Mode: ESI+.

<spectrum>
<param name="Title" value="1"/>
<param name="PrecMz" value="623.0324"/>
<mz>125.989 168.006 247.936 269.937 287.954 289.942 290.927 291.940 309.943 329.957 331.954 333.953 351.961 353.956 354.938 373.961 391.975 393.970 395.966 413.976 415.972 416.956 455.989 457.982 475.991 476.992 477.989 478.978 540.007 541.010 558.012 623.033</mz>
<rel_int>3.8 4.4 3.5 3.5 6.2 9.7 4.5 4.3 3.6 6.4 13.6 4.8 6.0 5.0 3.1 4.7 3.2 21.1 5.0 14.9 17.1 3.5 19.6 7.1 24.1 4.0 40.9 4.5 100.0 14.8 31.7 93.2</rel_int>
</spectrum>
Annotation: Unassigned. Elutes at 320 s.

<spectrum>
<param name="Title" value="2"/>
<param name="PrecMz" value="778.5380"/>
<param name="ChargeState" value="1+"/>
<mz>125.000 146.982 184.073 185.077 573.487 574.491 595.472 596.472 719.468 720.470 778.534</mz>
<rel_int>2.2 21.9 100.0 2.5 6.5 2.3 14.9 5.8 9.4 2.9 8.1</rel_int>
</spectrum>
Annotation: Lipid PC 36:6 (C44H76NO8P, [M+H]+); chains and positions are not fixed. (p = 0.99). Elutes at 400 s.
Peaks: 184.073 C5H15NO4P+; 573.487 C37H65O4+; 719.468 C41H68O8P+; 778.534 C44H77NO8P+ precursor

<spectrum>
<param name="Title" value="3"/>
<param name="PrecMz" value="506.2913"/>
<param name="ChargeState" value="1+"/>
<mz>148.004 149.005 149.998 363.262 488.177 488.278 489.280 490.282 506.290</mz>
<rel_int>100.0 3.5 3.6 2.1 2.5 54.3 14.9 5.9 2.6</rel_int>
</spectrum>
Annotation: C26H45NNaO5S+; most likely C26H45NO5S as [M+Na]+. No structure assigned. Class: Steroids and steroid derivatives. (p = 1.00). Elutes at 317 s.
Peaks: 488.278 C26H43NNaO4S+; 506.290 C26H45NNaO5S+ precursor
Possible structures for C26H45NO5S [M+Na]+ (probability): CC(CCC(=O)NCCS(=O)(=O)O)C1CCC2C3C(O)CC4CCCCC4(C)C3CCC12C 0.08; CC(CCC(=O)NCCS(=O)(=O)O)C1CCC2C3CCC4CC(O)CCC4(C)C3CC(C)C12 0.04; other 0.88

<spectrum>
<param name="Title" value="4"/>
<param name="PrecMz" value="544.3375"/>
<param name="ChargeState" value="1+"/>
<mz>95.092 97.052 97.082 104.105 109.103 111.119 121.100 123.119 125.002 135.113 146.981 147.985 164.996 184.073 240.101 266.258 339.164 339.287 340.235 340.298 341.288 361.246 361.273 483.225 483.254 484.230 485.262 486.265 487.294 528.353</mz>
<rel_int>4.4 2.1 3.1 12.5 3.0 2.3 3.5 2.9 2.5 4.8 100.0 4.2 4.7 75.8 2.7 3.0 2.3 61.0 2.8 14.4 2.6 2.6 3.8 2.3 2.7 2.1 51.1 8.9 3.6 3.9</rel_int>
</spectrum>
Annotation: C26H52NNaO7P+; most likely C26H52NO7P as [M+Na]+. No structure assigned. Class: Glycerophospholipids. (p = 0.94). Elutes at 358 s.
Peaks: 104.105 C5H14NO+; 146.981 C2H5NaO4P+; 485.262 C23H43NaO7P+

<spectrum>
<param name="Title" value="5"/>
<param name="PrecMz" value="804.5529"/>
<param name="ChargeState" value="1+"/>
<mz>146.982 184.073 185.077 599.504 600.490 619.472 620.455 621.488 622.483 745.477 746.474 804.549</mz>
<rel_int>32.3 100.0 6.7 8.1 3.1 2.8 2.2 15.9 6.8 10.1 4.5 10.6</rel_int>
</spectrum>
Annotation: Lipid PC 38:7 (C46H78NO8P, [M+H]+); chains and positions are not fixed. (p = 0.94). Elutes at 423 s.
Peaks: 184.073 C5H15NO4P+; 599.504 C39H67O4+; 745.477 C43H70O8P+; 746.474 C42H69NO8P+; 804.549 C46H79NO8P+ precursor

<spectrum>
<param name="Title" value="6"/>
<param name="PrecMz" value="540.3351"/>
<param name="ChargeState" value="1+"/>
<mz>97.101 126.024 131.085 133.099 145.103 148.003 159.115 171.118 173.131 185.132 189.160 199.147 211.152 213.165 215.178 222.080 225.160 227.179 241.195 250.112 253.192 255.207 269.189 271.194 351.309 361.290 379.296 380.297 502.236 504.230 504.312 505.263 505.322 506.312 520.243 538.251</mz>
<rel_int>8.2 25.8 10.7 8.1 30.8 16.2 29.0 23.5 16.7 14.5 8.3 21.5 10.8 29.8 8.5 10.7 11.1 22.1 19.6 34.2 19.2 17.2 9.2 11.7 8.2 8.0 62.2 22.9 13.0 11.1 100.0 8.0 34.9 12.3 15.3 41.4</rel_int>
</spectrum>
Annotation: Ion formula C29H50NO6S+; adduct and structure open. Class: Steroids and steroid derivatives. (p = 0.96). Elutes at 296 s.
Peaks: 97.101 C7H13+; 131.085 C10H11+; 133.099 C10H13+; 145.103 C8H17S+; 159.115 C12H15+; 171.118 C10H19S+; 173.131 C13H17+; 185.132 C14H17+; 199.147 C15H19+; 211.152 C13H23S+; 215.178 C16H23+; 222.080 C8H16NO4S+; 227.179 C17H23+; 241.195 C18H25+; 250.112 C10H20NO4S+; 253.192 C19H25+; 269.189 C19H25O+; 351.309 C23H43S+; 379.296 C27H39O+; 504.312 C29H46NO4S+
Possible structures for C29H51NO7S [M+H-H2O]+ (probability): CC(CCCC(C)C1CCC2C3C(O)CC4CC(O)CCC4(C)C3CC(O)C12C)C(=O)NCCS(=O)(=O)O 0.25; CC(CCCC(C)C1CCC2C3C(O)CC4CC(O)CC(O)C4(C)C3CCC12C)C(=O)NCCS(=O)(=O)O 0.03; other 0.72

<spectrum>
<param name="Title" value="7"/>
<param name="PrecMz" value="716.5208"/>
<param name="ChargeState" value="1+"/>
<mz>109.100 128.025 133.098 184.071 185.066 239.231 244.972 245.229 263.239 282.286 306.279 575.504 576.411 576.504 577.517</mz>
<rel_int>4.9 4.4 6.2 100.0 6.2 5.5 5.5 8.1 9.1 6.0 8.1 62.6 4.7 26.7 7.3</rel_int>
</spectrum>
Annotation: Ion formula C39H75NO8P+; adduct and structure open. Class: Glycerophospholipids. (p = 1.00). Elutes at 411 s.
Peaks: 109.100 C8H13+; 184.071 C5H15NO4P+; 306.279 C20H36NO+; 575.504 C37H67O4+; 576.504 C33H71NO4P+; 577.517 C37H69O4+

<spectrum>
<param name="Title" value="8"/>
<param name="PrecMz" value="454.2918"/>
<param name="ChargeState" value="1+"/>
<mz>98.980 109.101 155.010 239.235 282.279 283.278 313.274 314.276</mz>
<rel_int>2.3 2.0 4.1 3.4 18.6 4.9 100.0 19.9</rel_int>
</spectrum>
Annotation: LPE 16:0, C21H44NO7P, [M+H]+; lysophosphatidylethanolamine by its class-specific fragments. Elutes at 350 s.
Peaks: 155.010 C3H8O5P+; 282.279 C18H36NO+; 313.274 C19H37O3+

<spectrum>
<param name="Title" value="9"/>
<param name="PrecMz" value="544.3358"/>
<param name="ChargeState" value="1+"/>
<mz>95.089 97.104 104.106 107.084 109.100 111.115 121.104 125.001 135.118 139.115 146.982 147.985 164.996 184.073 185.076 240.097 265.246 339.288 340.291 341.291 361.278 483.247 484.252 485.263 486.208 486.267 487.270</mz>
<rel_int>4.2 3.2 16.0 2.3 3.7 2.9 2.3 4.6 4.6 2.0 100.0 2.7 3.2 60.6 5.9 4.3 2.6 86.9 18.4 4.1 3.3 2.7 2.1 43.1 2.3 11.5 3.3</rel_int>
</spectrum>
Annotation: C26H52NNaO7P+; most likely C26H52NO7P as [M+Na]+. No structure assigned. Class: Glycerophospholipids. (p = 0.91). Elutes at 356 s.
Peaks: 104.106 C5H14NO+; 135.118 C10H15+; 485.263 C23H43NaO7P+

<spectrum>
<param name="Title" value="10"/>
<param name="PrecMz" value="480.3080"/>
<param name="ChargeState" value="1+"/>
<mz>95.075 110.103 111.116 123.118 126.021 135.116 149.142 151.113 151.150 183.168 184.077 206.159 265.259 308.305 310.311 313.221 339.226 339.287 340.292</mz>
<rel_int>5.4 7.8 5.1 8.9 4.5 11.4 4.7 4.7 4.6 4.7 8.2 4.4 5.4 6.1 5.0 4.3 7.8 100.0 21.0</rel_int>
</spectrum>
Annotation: Ion formula C23H47NO7P+; adduct and structure open. Class: Glycerophospholipids. (p = 1.00). Elutes at 357 s.
Peaks: 111.116 C8H15+; 123.118 C9H15+; 135.116 C10H15+; 151.113 C10H15O+; 184.077 C12H10NO+; 310.311 C20H40NO+; 339.226 C16H36O5P+; 339.287 C21H39O3+

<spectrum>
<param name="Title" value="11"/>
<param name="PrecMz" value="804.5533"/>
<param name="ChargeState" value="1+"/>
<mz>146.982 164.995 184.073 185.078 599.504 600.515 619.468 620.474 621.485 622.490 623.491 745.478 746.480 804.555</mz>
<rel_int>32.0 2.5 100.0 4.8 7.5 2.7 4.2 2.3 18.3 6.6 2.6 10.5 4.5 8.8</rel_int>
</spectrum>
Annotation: Lipid PC 38:7 (C46H78NO8P, [M+H]+); chains and positions are not fixed. (p = 0.93). Elutes at 421 s.
Peaks: 599.504 C39H67O4+; 745.478 C43H70O8P+; 804.555 C46H79NO8P+ precursor

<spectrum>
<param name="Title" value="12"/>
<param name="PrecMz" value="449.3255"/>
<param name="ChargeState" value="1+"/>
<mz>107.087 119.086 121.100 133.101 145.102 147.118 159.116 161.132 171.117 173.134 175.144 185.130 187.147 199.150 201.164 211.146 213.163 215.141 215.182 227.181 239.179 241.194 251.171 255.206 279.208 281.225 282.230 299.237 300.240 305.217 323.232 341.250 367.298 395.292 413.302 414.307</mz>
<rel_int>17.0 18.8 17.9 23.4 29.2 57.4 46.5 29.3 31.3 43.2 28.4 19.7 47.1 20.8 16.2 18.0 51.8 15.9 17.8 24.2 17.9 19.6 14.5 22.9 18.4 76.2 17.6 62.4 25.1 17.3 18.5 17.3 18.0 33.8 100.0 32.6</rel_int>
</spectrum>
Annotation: Ion formula C27H45O5+; adduct and structure open. Class: Steroids and steroid derivatives. (p = 0.95). Elutes at 314 s.
Peaks: 119.086 C9H11+; 121.100 C9H13+; 133.101 C10H13+; 145.102 C11H13+; 147.118 C11H15+; 159.116 C12H15+; 161.132 C12H17+; 171.117 C13H15+; 185.130 C14H17+; 187.147 C14H19+; 201.164 C15H21+; 211.146 C16H19+; 213.163 C16H21+; 215.141 C15H19O+; 239.179 C18H23+; 241.194 C18H25+; 299.237 C21H31O+; 367.298 C26H39O+; 395.292 C27H39O2+; 413.302 C27H41O3+

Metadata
Source given for the study: animalia
Mass spectrometer: maXis
Preparation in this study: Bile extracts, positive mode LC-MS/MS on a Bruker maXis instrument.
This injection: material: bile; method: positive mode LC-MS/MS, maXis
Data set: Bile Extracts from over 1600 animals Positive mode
Tags: Bile Acids, Animals, Bile Salts
